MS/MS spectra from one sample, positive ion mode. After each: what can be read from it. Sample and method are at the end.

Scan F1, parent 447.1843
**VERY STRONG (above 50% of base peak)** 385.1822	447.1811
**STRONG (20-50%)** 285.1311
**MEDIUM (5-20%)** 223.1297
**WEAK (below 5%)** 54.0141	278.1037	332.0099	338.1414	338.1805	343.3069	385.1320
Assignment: Unassigned. Retention 3.5 min.

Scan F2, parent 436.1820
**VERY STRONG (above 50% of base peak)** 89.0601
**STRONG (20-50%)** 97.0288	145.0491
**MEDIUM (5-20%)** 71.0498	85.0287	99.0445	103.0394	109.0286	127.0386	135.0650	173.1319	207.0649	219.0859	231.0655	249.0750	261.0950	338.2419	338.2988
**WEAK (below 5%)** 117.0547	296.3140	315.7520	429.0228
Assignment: Likely formula C18H26O11 ([M+NH4]+, ion C18H30NO11+). Retention 3.5 min.
Peak formulas, by exact mass: 71.0498 C4H7O+ | 85.0287 C4H5O2+ | 89.0601 C4H9O2+ | 97.0288 C5H5O2+ | 99.0445 C5H7O2+ | 103.0394 C4H7O3+ | 109.0286 C6H5O2+ | 117.0547 C5H9O3+ | 127.0386 C6H7O3+ | 135.0650 C5H11O4+ | 145.0491 C6H9O4+ | 173.1319 C13H17+ | 207.0649 C11H11O4+ | 219.0859 C9H15O6+ | 231.0655 C13H11O4+

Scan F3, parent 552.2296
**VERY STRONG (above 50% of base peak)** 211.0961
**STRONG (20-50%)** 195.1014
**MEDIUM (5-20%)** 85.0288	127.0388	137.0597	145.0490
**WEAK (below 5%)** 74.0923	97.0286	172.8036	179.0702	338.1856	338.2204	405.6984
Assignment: Likely formula C23H34O14 ([M+NH4]+, ion C23H38NO14+). Retention 3.6 min.
Peak formulas, by exact mass: 85.0288 C4H5O2+ | 127.0388 C6H7O3+ | 137.0597 C8H9O2+ | 145.0490 C6H9O4+ | 195.1014 C11H15O3+ | 211.0961 C11H15O4+

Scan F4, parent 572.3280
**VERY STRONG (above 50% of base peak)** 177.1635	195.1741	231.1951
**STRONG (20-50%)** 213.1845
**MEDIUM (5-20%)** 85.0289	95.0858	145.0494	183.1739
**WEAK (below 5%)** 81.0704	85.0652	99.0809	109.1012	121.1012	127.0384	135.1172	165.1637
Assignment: Likely formula C25H46O13 ([M+NH4]+, ion C25H50NO13+). Retention 3.8 min.
Peak formulas, by exact mass: 85.0289 C4H5O2+ | 85.0652 C5H9O+ | 95.0858 C7H11+ | 121.1012 C9H13+ | 145.0494 C6H9O4+ | 177.1635 C13H21+ | 183.1739 C12H23O+ | 195.1741 C13H23O+ | 213.1845 C13H25O2+ | 231.1951 C13H27O3+

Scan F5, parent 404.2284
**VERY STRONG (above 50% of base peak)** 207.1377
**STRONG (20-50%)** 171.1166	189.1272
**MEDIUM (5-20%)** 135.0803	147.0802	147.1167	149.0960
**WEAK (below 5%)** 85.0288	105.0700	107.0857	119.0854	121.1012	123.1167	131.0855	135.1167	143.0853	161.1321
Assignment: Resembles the [M+NH4]+ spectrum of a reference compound (CC(=O)CCC1=C(C)C(OC2OC(CO)C(O)C(O)C2O)C(O)CC1(C)C, m/z 406.2435); the precursor differs by -H2. 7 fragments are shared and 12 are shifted. Ion C19H34NO8+, neutral C19H30O8. The formula is firmer than the structure. Retention 3.9 min.
Peak formulas, by exact mass: 85.0288 C4H5O2+ | 105.0700 C8H9+ | 107.0857 C8H11+ | 119.0854 C9H11+ | 121.1012 C9H13+ | 131.0855 C10H11+ | 135.0803 C9H11O+ | 135.1167 C10H15+ | 143.0853 C11H11+ | 147.0802 C10H11O+ | 147.1167 C11H15+ | 149.0960 C10H13O+ | 161.1321 C12H17+ | 171.1166 C13H15+ | 189.1272 C13H17O+ | 207.1377 C13H19O2+

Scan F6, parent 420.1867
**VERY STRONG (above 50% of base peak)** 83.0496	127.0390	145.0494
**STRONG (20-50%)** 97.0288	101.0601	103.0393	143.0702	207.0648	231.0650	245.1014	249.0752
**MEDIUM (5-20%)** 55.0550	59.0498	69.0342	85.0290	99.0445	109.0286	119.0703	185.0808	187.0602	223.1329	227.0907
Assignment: Likely formula C18H26O10 ([M+NH4]+, ion C18H30NO10+). Retention 3.9 min.
Peak formulas, by exact mass: 55.0550 C4H7+ | 59.0498 C3H7O+ | 69.0342 C4H5O+ | 83.0496 C5H7O+ | 85.0290 C4H5O2+ | 97.0288 C5H5O2+ | 99.0445 C5H7O2+ | 101.0601 C5H9O2+ | 103.0393 C4H7O3+ | 109.0286 C6H5O2+ | 119.0703 C5H11O3+ | 127.0390 C6H7O3+ | 143.0702 C7H11O3+ | 145.0494 C6H9O4+ | 185.0808 C9H13O4+ | 187.0602 C8H11O5+ | 207.0648 C11H11O4+ | 223.1329 C13H19O3+ | 227.0907 C11H15O5+ | 231.0650 C13H11O4+ | 245.1014 C11H17O6+

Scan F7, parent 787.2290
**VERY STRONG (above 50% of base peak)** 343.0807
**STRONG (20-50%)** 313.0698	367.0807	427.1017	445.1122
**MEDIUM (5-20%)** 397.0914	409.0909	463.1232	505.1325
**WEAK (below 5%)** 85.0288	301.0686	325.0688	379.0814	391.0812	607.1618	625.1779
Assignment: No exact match. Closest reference: Swertiajaponin, COc1cc2oc(-c3ccc(O)c(O)c3)cc(=O)c2c(O)c1C1OC(CO)C(O)C(O)C1O ([M+H]+ 463.1235), shifted by +324.1056 (+C12H20O10). 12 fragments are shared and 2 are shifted. That gives C34H42O21 ([M+H]+). Treat the relationship as a lead only. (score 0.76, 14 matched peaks). Retention 3.9 min.
Peak formulas, by exact mass: 313.0698 C17H13O6+ | 343.0807 C18H15O7+ | 367.0807 C20H15O7+ | 379.0814 C21H15O7+ | 391.0812 C22H15O7+ | 397.0914 C21H17O8+ | 409.0909 C22H17O8+ | 427.1017 C22H19O9+ | 445.1122 C22H21O10+ | 463.1232 C22H23O11+ | 625.1779 C28H33O16+

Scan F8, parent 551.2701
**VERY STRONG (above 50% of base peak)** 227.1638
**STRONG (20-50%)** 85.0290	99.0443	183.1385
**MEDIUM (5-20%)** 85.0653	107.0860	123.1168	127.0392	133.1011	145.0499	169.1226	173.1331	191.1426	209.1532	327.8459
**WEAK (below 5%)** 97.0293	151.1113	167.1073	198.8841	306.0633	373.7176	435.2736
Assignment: Likely formula C25H42O13 ([M+H]+, ion C25H43O13+). Retention 4.0 min.
Peak formulas, by exact mass: 85.0290 C4H5O2+ | 85.0653 C5H9O+ | 97.0293 C5H5O2+ | 99.0443 C5H7O2+ | 107.0860 C8H11+ | 123.1168 C9H15+ | 127.0392 C6H7O3+ | 133.1011 C10H13+ | 145.0499 C6H9O4+ | 151.1113 C10H15O+ | 167.1073 C10H15O2+ | 169.1226 C10H17O2+ | 173.1331 C13H17+ | 183.1385 C11H19O2+ | 191.1426 C13H19O+ | 209.1532 C13H21O2+ | 227.1638 C13H23O3+

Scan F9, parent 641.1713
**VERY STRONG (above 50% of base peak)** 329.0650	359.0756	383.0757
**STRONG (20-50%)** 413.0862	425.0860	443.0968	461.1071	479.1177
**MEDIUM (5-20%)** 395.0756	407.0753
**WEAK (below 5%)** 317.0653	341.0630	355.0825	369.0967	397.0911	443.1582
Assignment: Likely formula C28H32O17 ([M+H]+, ion C28H33O17+). Likely class: Flavonoids. Retention 4.0 min.
Peak formulas, by exact mass: 329.0650 C17H13O7+ | 359.0756 C18H15O8+ | 369.0967 C20H17O7+ | 383.0757 C20H15O8+ | 413.0862 C21H17O9+ | 443.0968 C22H19O10+ | 461.1071 C22H21O11+ | 479.1177 C22H23O12+

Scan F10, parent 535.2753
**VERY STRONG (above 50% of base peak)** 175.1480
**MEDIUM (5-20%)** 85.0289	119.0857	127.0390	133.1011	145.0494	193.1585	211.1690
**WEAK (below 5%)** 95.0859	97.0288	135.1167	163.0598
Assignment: Composition C25H43O12+; not identified further. Retention 4.0 min.
Peak formulas, by exact mass: 85.0289 C4H5O2+ | 97.0288 C5H5O2+ | 119.0857 C9H11+ | 127.0390 C6H7O3+ | 133.1011 C10H13+ | 145.0494 C6H9O4+ | 175.1480 C13H19+ | 193.1585 C13H21O+ | 211.1690 C13H23O2+

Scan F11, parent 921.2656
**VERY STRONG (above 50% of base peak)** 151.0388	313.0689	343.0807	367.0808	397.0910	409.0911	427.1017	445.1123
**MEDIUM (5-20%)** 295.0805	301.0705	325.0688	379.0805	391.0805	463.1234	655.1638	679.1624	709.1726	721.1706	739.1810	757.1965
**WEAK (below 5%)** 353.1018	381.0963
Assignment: Likely formula C42H48O23 ([M+H]+, ion C42H49O23+). Retention 4.1 min.
Peak formulas, by exact mass: 151.0388 C8H7O3+ | 295.0805 C14H15O7+ | 301.0705 C16H13O6+ | 343.0807 C18H15O7+ | 353.1018 C20H17O6+ | 367.0808 C20H15O7+ | 379.0805 C21H15O7+ | 381.0963 C21H17O7+ | 391.0805 C22H15O7+ | 397.0910 C21H17O8+ | 409.0911 C22H17O8+ | 427.1017 C22H19O9+ | 445.1123 C22H21O10+ | 463.1234 C22H23O11+ | 655.1638 C32H31O15+ | 757.1965 C36H37O18+

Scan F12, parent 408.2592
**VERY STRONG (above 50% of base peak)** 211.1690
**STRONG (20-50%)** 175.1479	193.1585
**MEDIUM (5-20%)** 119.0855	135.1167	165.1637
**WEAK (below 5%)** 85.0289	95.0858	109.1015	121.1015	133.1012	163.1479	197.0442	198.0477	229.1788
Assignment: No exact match. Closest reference: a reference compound, CC(=O)CCC1=C(C)C(OC2OC(CO)C(O)C(O)C2O)C(O)CC1(C)C ([M+NH4]+ 406.2435), shifted by +2.0157 (+H2). 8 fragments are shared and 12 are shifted. That gives C19H34O8 ([M+NH4]+). The formula is firmer than the structure. Retention 4.1 min.
Peak formulas, by exact mass: 85.0289 C4H5O2+ | 95.0858 C7H11+ | 109.1015 C8H13+ | 119.0855 C9H11+ | 121.1015 C9H13+ | 133.1012 C10H13+ | 135.1167 C10H15+ | 163.1479 C12H19+ | 165.1637 C12H21+ | 175.1479 C13H19+ | 193.1585 C13H21O+ | 211.1690 C13H23O2+ | 229.1788 C13H25O3+

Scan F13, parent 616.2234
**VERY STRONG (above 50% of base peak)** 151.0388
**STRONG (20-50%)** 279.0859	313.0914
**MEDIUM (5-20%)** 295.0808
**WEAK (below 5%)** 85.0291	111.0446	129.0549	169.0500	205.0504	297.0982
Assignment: Likely formula C27H34O15 ([M+NH4]+, ion C27H38NO15+). Retention 4.1 min.
Peak formulas, by exact mass: 151.0388 C8H7O3+ | 279.0859 C14H15O6+ | 295.0808 C14H15O7+ | 313.0914 C14H17O8+

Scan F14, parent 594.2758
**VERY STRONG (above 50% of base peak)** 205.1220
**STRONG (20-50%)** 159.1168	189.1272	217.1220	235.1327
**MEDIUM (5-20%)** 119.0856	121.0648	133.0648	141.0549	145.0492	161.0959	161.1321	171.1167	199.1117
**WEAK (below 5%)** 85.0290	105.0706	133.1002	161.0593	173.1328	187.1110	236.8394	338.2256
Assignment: Likely formula C26H40O14 ([M+NH4]+, ion C26H44NO14+). Retention 4.1 min.
Peak formulas, by exact mass: 119.0856 C9H11+ | 121.0648 C8H9O+ | 133.0648 C9H9O+ | 141.0549 C7H9O3+ | 145.0492 C6H9O4+ | 159.1168 C12H15+ | 161.0959 C11H13O+ | 161.1321 C12H17+ | 171.1167 C13H15+ | 173.1328 C13H17+ | 189.1272 C13H17O+ | 199.1117 C14H15O+ | 205.1220 C13H17O2+ | 217.1220 C14H17O2+ | 235.1327 C14H19O3+

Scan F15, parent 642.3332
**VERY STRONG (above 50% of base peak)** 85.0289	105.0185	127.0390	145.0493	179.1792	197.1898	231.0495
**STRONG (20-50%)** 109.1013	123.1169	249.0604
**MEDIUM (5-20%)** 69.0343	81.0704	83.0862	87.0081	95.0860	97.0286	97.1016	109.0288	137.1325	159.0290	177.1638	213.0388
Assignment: Likely formula C28H48O15 ([M+NH4]+, ion C28H52NO15+). Likely class: Prenol lipids. Retention 4.2 min.
Peak formulas, by exact mass: 69.0343 C4H5O+ | 81.0704 C6H9+ | 83.0862 C6H11+ | 85.0289 C4H5O2+ | 87.0081 C3H3O3+ | 95.0860 C7H11+ | 97.0286 C5H5O2+ | 97.1016 C7H13+ | 105.0185 C3H5O4+ | 109.0288 C6H5O2+ | 109.1013 C8H13+ | 123.1169 C9H15+ | 127.0390 C6H7O3+ | 137.1325 C10H17+ | 145.0493 C6H9O4+ | 159.0290 C6H7O5+ | 177.1638 C13H21+ | 179.1792 C13H23+ | 197.1898 C13H25O+ | 213.0388 C9H9O6+ | 231.0495 C9H11O7+ | 249.0604 C9H13O8+

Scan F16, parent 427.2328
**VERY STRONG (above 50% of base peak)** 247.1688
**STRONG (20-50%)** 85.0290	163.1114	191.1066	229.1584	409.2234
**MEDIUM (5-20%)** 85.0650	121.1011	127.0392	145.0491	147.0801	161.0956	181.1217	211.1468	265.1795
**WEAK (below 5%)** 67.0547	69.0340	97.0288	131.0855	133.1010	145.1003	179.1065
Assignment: Likely formula C22H34O8 ([M+H]+, ion C22H35O8+). Retention 4.3 min.
Peak formulas, by exact mass: 67.0547 C5H7+ | 69.0340 C4H5O+ | 85.0290 C4H5O2+ | 85.0650 C5H9O+ | 97.0288 C5H5O2+ | 121.1011 C9H13+ | 127.0392 C6H7O3+ | 131.0855 C10H11+ | 133.1010 C10H13+ | 145.0491 C6H9O4+ | 147.0801 C10H11O+ | 161.0956 C11H13O+ | 163.1114 C11H15O+ | 179.1065 C11H15O2+ | 181.1217 C11H17O2+ | 191.1066 C12H15O2+ | 229.1584 C16H21O+ | 247.1688 C16H23O2+ | 265.1795 C16H25O3+ | 409.2234 C22H33O7+ loss of H2O

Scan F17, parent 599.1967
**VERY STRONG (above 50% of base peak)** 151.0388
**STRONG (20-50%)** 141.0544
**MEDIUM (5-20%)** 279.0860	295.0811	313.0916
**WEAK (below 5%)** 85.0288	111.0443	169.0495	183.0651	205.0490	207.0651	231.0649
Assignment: Composition C27H35O15+; not identified further. Retention 4.3 min.
Peak formulas, by exact mass: 141.0544 C7H9O3+ | 151.0388 C8H7O3+ | 169.0495 C8H9O4+ | 279.0860 C14H15O6+ | 295.0811 C14H15O7+ | 313.0916 C14H17O8+

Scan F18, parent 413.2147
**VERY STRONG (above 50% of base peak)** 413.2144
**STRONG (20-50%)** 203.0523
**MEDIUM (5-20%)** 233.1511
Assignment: Composition C19H34NaO8+; not identified further. Retention 4.3 min.
Peak formulas, by exact mass: 203.0523 C6H12NaO6+ | 233.1511 C13H22NaO2+ | 413.2144 precursor

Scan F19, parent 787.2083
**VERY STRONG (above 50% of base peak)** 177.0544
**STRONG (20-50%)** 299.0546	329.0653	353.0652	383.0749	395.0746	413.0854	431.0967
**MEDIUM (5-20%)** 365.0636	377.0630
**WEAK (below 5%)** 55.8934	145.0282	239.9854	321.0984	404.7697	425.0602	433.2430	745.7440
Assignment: COc1cc(C=CC(=O)OCC2OC(OC3C(c4c(O)cc5oc(-c6ccc(O)c(O)c6)cc(=O)c5c4O)OC(CO)C(O)C3O)C(O)C(O)C2O)ccc1O or a close isomer (C37H38O19, [M+H]+). Retention 4.3 min.
Peak formulas, by exact mass: 145.0282 C9H5O2+ | 177.0544 C10H9O3+ | 299.0546 C16H11O6+ | 329.0653 C17H13O7+ | 353.0652 C19H13O7+ | 383.0749 C20H15O8+ | 395.0746 C21H15O8+ | 413.0854 C21H17O9+ | 431.0967 C21H19O10+
Ranked candidates for C37H38O19 [M+H]+: COc1cc(C=CC(=O)OCC2OC(OC3C(c4c(O)cc5oc(-c6ccc(O)c(O)c6)cc(=O)c5c4O)OC(CO)C(O)C3O)C(O)C(O)C2O)ccc1O (0.19) | 7-O-(6-feruoylglucosyl)isoorientin, COc1cc(C=CC(=O)OCC2OC(Oc3cc4oc(-c5ccc(O)c(O)c5)cc(=O)c4c(O)c3C3OC(CO)C(O)C(O)C3O)C(O)C(O)C2O)ccc1O (0.08) | something else (0.73)

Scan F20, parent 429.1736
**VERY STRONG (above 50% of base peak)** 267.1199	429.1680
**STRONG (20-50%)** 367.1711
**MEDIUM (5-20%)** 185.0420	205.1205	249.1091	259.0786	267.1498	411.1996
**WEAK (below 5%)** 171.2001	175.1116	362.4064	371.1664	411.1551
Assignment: Likely formula C18H30O10 ([M+Na]+, ion C18H30NaO10+). Retention 4.3 min.
Peak formulas, by exact mass: 175.1116 C12H15O+ | 185.0420 C6H10NaO5+ | 205.1205 C11H18NaO2+ | 249.1091 C12H18NaO4+ | 259.0786 C9H16NaO7+ | 267.1199 C12H20NaO5+ | 367.1711 C17H28NaO7+ loss of CH2O3 | 371.1664 C16H28NaO8+ loss of C2H2O2

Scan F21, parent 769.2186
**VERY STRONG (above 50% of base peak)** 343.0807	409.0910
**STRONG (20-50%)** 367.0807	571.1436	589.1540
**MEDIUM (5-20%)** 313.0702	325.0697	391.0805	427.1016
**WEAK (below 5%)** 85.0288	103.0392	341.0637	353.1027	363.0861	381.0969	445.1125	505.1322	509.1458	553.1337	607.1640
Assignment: Likely formula C34H40O20 ([M+H]+, ion C34H41O20+). Retention 4.3 min.
Peak formulas, by exact mass: 313.0702 C17H13O6+ | 325.0697 C18H13O6+ | 343.0807 C18H15O7+ | 367.0807 C20H15O7+ | 391.0805 C22H15O7+ | 409.0910 C22H17O8+ | 427.1016 C22H19O9+ | 445.1125 C22H21O10+ | 571.1436 C28H27O13+ | 589.1540 C28H29O14+

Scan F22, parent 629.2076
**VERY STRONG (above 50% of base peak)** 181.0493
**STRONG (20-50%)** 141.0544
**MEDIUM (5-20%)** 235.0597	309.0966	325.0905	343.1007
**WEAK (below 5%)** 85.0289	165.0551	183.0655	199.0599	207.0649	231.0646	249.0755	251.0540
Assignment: Likely formula C28H36O16 ([M+H]+, ion C28H37O16+). Retention 4.3 min.
Peak formulas, by exact mass: 141.0544 C7H9O3+ | 181.0493 C9H9O4+ | 199.0599 C9H11O5+ | 235.0597 C12H11O5+ | 309.0966 C15H17O7+ | 325.0905 C15H17O8+
Ranked candidates for C28H36O16 [M+H]+: COc1cc(OC2OC(COC(=O)c3cc(OC)c(OC4OC(C)C(O)C(O)C4O)c(OC)c3)C(O)C(O)C2O)ccc1O (0.09) | COc1cc(O)cc(OC2OC(COC(=O)c3cc(OC)c(OC4OC(C)C(O)C(O)C4O)c(OC)c3)C(O)C(O)C2O)c1 (in silico) (0.08) | something else (0.83)

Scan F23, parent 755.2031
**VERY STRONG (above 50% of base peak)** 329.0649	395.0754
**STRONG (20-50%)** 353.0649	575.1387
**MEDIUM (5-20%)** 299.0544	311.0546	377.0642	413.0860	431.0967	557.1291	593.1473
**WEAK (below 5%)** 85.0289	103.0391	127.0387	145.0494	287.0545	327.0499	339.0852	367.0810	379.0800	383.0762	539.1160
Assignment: Likely formula C33H38O20 ([M+H]+, ion C33H39O20+). Retention 4.4 min.
Peak formulas, by exact mass: 287.0545 C15H11O6+ | 299.0544 C16H11O6+ | 311.0546 C17H11O6+ | 329.0649 C17H13O7+ | 353.0649 C19H13O7+ | 377.0642 C21H13O7+ | 395.0754 C21H15O8+ | 413.0860 C21H17O9+ | 431.0967 C21H19O10+ | 557.1291 C27H25O13+ | 575.1387 C27H27O14+

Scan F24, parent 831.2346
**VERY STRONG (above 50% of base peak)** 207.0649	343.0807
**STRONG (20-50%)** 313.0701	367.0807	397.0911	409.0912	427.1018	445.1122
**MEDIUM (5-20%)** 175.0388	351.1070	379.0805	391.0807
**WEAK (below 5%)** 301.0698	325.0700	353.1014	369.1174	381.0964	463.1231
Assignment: Likely formula C39H42O20 ([M+H]+, ion C39H43O20+). Retention 4.4 min.
Peak formulas, by exact mass: 175.0388 C10H7O3+ | 207.0649 C11H11O4+ | 313.0701 C17H13O6+ | 343.0807 C18H15O7+ | 351.1070 C17H19O8+ | 367.0807 C20H15O7+ | 369.1174 C17H21O9+ | 379.0805 C21H15O7+ | 391.0807 C22H15O7+ | 397.0911 C21H17O8+ | 409.0912 C22H17O8+ | 427.1018 C22H19O9+ | 445.1122 C22H21O10+
Ranked candidates for C39H42O20 [M+H]+: 7-O-(6-sinapoylglucosyl)isoscoparin, COc1cc(-c2cc(=O)c3c(O)c(C4OC(CO)C(O)C(O)C4O)c(OC4OC(COC(=O)C=Cc5cc(OC)c(O)c(OC)c5)C(O)C(O)C4O)cc3o2)ccc1O (0.22) | COc1cc(-c2cc(=O)c3c(O)c(C4OC(CO)C(O)C(O)C4OC4OC(COC(=O)C=Cc5cc(OC)c(O)c(OC)c5)C(O)C(O)C4O)c(O)cc3o2)ccc1O (in silico) (0.12) | something else (0.66)

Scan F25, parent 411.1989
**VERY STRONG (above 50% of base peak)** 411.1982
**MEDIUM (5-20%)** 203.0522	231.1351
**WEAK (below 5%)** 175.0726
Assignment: Composition C19H32NaO8+; not identified further. Retention 4.4 min.
Peak formulas, by exact mass: 175.0726 C9H12NaO2+ | 203.0522 C6H12NaO6+ | 231.1351 C13H20NaO2+ | 411.1982 precursor
Ranked candidates for C19H32O8 [M+Na]+: 9,13-Dihydroxy-4-megastigmen-3-one 9-glucoside, CC(CCC1C(CO)=CC(=O)CC1(C)C)OC1OC(CO)C(O)C(O)C1O (0.30) | CC(=O)CCC1=C(C)C(OC2OC(CO)C(O)C(O)C2O)C(O)CC1(C)C (0.08) | Rehmaionoside C, CC(=O)C=CC1(O)C(C)(C)CCCC1(C)OC1OC(CO)C(O)C(O)C1O (0.07) | icariside B5, CC1=CC(=O)CC(C)(C)C1(O)CCC(C)OC1OC(CO)C(O)C(O)C1O (0.07) | something else (0.48)

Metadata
Organism: Haworthiopsis reinwardtii
Mass spectrometer: Orbitrap Fusion
Study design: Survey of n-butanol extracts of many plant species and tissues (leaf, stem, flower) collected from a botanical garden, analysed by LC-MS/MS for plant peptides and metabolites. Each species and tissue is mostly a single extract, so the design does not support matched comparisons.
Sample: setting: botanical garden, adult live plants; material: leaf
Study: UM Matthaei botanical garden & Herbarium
